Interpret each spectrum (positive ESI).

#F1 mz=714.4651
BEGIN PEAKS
199.1698 (I=1000) (C12H23O2+)
200.1731 (I=137)
714.4627 (I=113) (C34H68NO14+ precursor)
697.4404 (I=100) (C34H65O14+ (NH3 lost))
89.0604 (I=77) (C4H9O2+)
87.0449 (I=52) (C4H7O2+)
698.4404 (I=48)
99.0446 (I=42) (C5H7O2+)
END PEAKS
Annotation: C34H68NO14+; most likely C34H64O14 as [M+NH4]+. No structure assigned. Estimated probability 0.93. Retention time: 1334 s.

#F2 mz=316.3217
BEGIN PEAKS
316.3216 (I=1000) (C19H42NO2+ precursor)
88.0765 (I=249)
106.0872 (I=116)
70.0659 (I=99)
271.2076 (I=79)
116.0709 (I=76)
81.0704 (I=40) (C6H9+)
71.0863 (I=35) (C5H11+)
57.0707 (I=34) (C4H9+)
109.1018 (I=33) (C8H13+)
255.2323 (I=33)
227.2024 (I=23)
163.1118 (I=23)
299.2011 (I=22)
229.1601 (I=22)
121.1015 (I=22) (C9H13+ (C10H29NO2 lost))
102.0919 (I=20)
298.3111 (I=20) (C19H40NO+ (H2O lost))
181.0752 (I=20)
261.9250 (I=20)
149.0961 (I=19)
107.0865 (I=19) (C8H11+)
END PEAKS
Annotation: Composition C19H42NO2+; not identified further. Estimated probability 1.00. Retention time: 1339 s.

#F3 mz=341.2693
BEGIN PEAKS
295.2275 (I=1000) (C18H31O3+ (C2H6O lost))
81.0706 (I=377) (C6H9+)
71.0861 (I=332) (C5H11+)
141.1276 (I=323) (C9H17O+)
341.2677 (I=311) (C20H37O4+ precursor)
67.0549 (I=307) (C5H7+)
95.0861 (I=302) (C7H11+)
301.1415 (I=296)
277.2163 (I=293)
69.0705 (I=279) (C5H9+)
296.2283 (I=127)
99.0809 (I=121) (C6H11O+)
107.0861 (I=119) (C8H11+)
90.0555 (I=110)
93.0703 (I=98) (C7H9+)
55.0551 (I=95) (C4H7+)
121.1013 (I=93) (C9H13+)
119.0861 (I=80) (C9H11+)
83.0863 (I=79) (C6H11+)
62.0607 (I=77)
109.1019 (I=74) (C8H13+)
79.0552 (I=73) (C6H7+)
END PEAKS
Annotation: C20H37O4+; most likely C20H36O4 as [M+H]+. No structure assigned. Estimated probability 0.91. Retention time: 1340 s.

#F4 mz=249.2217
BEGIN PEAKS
249.2220 (I=1000) (C17H29O+ precursor)
81.0709 (I=528) (C6H9+ (C11H20O lost))
172.0876 (I=456)
214.0978 (I=370)
232.1085 (I=298)
186.1033 (I=262)
79.0549 (I=247) (C6H7+ (C11H22O lost))
107.0861 (I=228) (C8H11+ (C9H18O lost))
231.2111 (I=206) (C17H27+ (H2O lost))
158.0717 (I=167)
193.1591 (I=117) (C13H21O+ (C4H8 lost))
93.0705 (I=105) (C7H9+ (C10H20O lost))
123.1173 (I=105) (C9H15+ (C8H14O lost))
67.0551 (I=103) (C5H7+ (C12H22O lost))
95.0862 (I=102) (C7H11+ (C10H18O lost))
179.1436 (I=101) (C12H19O+ (C5H10 lost))
209.1554 (I=101)
119.0860 (I=99) (C9H11+ (C8H18O lost))
105.0704 (I=86) (C8H9+ (C9H20O lost))
91.0551 (I=85) (C7H7+ (C10H22O lost))
135.1178 (I=77) (C10H15+ (C7H14O lost))
123.0808 (I=75) (C8H11O+ (C9H18 lost))
END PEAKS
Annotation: Composition C17H29O+; not identified further. Estimated probability 1.00. Retention time: 1344 s.

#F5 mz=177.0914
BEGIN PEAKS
105.0341 (I=1000) (C7H5O+ (C4H8O lost))
88.0223 (I=601)
117.0704 (I=245) (C9H9+ (C2H4O2 lost))
91.0551 (I=137) (C7H7+ (C4H6O2 lost))
106.0376 (I=118)
149.0235 (I=77)
147.0806 (I=71) (C10H11O+ (CH2O lost))
145.0650 (I=64) (C10H9O+ (CH4O lost))
150.0918 (I=56)
160.0758 (I=46)
129.0702 (I=44) (C10H9+ (CH4O2 lost))
115.0545 (I=44) (C9H7+ (C2H6O2 lost))
121.1015 (I=43) (C9H13+ (C2O2 lost))
95.0859 (I=42) (C7H11+ (C4H2O2 lost))
119.0498 (I=41) (C8H7O+ (C3H6O lost))
END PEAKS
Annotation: Composition C11H13O2+; not identified further. Estimated probability 0.93. Retention time: 1348 s.

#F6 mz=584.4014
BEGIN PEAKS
155.0708 (I=1000) (C8H11O3+)
89.0605 (I=665) (C4H9O2+)
584.4002 (I=546) (C28H58NO11+ precursor)
361.2228 (I=382)
305.1601 (I=374) (C14H25O7+)
173.0817 (I=281) (C8H13O4+)
405.2471 (I=244)
157.0868 (I=198) (C8H13O3+)
261.1344 (I=195) (C12H21O6+)
145.1225 (I=144) (C8H17O2+)
133.0864 (I=138) (C6H13O3+)
371.2277 (I=129)
57.0707 (I=125) (C4H9+)
251.1853 (I=123)
83.0498 (I=116) (C5H7O+)
101.0965 (I=111) (C6H13O+)
55.0550 (I=109) (C4H7+)
567.3730 (I=89)
207.1598 (I=52) (C10H23O4+)
156.0742 (I=49)
113.0603 (I=46) (C6H9O2+)
67.0550 (I=44) (C5H7+)
END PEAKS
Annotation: C28H58NO11+; most likely C28H54O11 as [M+NH4]+. No structure assigned. Estimated probability 0.97. Retention time: 1362 s.
Possible structures for C28H54O11 [M+NH4]+ (probability): CCCCOCCOCCOCCOCCOC(=O)CCCCC(=O)OCCOCCOCCOCCCC (in silico) (17%); something else (83%)

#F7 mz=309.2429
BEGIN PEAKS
95.0863 (I=1000) (C7H11+)
81.0707 (I=633) (C6H9+)
93.0708 (I=573) (C7H9+)
277.2175 (I=548)
121.1017 (I=470) (C9H13+ (C10H20O3 lost))
69.0707 (I=455) (C5H9+)
67.0551 (I=454) (C5H7+)
107.0861 (I=379) (C8H11+)
309.2418 (I=361) (C19H33O3+ precursor)
291.1955 (I=334)
139.1118 (I=262) (C9H15O+ (C10H18O2 lost))
217.1441 (I=260)
109.1017 (I=252) (C8H13+)
79.0548 (I=227) (C6H7+)
131.0862 (I=189) (C10H11+ (C9H22O3 lost))
59.0501 (I=181) (C3H7O+)
97.1018 (I=180) (C7H13+)
98.9852 (I=165)
105.0706 (I=122) (C8H9+)
278.2188 (I=120)
83.0861 (I=116) (C6H11+)
55.0550 (I=115) (C4H7+)
END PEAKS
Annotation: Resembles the [M+H]+ spectrum of FA 18:2 (m/z 281.2475); the precursor differs by +CO. Likely C19H32O3, observed as [M+H]+. The scaffold is a hypothesis. Retention time: 1365 s.

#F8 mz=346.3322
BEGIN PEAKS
346.3325 (I=1000) (C20H44NO3+ precursor)
88.0765 (I=314) (C4H10NO+)
298.3116 (I=297) (C19H40NO+ (CH4O2 lost))
107.0497 (I=234)
151.0968 (I=65)
57.0708 (I=63) (C4H9+)
108.0529 (I=60)
123.0807 (I=51) (C8H11O+)
74.0608 (I=50) (C3H8NO+)
127.8971 (I=50)
107.0855 (I=46) (C8H11+)
291.1218 (I=46)
122.0814 (I=45) (C4H12NO3+)
56.0502 (I=45) (C3H6N+)
95.0860 (I=42) (C7H11+)
91.0549 (I=41) (C7H7+)
71.0862 (I=40) (C5H11+)
215.2426 (I=37)
248.9855 (I=37)
170.8219 (I=36)
90.9775 (I=36)
80.9486 (I=36)
END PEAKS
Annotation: Composition C20H44NO3+; not identified further. Estimated probability 0.94. Retention time: 1371 s.

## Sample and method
Species: Cyrtopodium glutiniferum
Mass spectrometer: Q Exactive Plus
Preparation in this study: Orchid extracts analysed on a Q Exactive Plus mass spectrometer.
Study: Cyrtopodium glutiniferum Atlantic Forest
